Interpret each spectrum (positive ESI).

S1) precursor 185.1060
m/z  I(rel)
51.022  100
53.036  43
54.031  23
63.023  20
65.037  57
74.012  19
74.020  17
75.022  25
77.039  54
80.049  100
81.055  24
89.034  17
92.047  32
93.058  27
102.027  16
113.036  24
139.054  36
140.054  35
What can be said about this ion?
C12H13N2+; most likely C12H12N2 as [M+H]+. No structure assigned. Estimated probability 0.96. RT 1.9 min.
Annotated peaks: 51.022 C4H3+ | 63.023 C5H3+ | 65.037 C5H5+ | 77.039 C6H5+ | 80.049 C5H6N+ | 139.054 C11H7+

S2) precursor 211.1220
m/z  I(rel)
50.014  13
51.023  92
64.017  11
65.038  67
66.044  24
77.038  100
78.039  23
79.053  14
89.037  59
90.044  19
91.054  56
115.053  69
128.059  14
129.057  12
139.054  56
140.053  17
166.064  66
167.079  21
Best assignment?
C14H15N2+; most likely C14H14N2 as [M+H]+. No structure assigned. Estimated probability 0.84. RT 1.9 min.
Annotated peaks: 51.023 C4H3+ | 64.017 C4H2N+ | 65.038 C5H5+ | 77.038 C6H5+ | 79.053 C6H7+ | 89.037 C7H5+ | 91.054 C7H7+ | 115.053 C9H7+ | 139.054 C11H7+ | 166.064 C12H8N+

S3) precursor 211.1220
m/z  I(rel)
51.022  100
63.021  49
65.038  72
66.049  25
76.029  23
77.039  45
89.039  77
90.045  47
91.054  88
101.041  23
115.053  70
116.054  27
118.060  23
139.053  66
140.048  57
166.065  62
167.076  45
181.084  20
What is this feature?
C14H15N2+; most likely C14H14N2 as [M+H]+. No structure assigned. Estimated probability 0.87. RT 1.9 min.
Annotated peaks: 51.022 C4H3+ | 63.021 C5H3+ | 65.038 C5H5+ | 77.039 C6H5+ | 89.039 C7H5+ | 91.054 C7H7+ | 115.053 C9H7+ | 139.053 C11H7+ | 140.048 C10H6N+ | 166.065 C12H8N+
Chance of each structure for C14H14N2 [M+H]+: N,N-diphenylaziridin-1-amine, c1ccc(N(c2ccccc2)N2CC2)cc1: 0.07 | 2-ethenyl-1,1-diphenylhydrazine, C=CNN(c1ccccc1)c1ccccc1: 0.05 | something else: 0.88

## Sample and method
Sample origin: Antarctic bacteria
Instrument: Agilent QTOF
Preparation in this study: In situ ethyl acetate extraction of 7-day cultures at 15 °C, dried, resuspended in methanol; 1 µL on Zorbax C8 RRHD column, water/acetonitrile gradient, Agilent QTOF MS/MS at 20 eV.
Treatment: lipopolysaccharide (LPS)
Medium: YES
Project: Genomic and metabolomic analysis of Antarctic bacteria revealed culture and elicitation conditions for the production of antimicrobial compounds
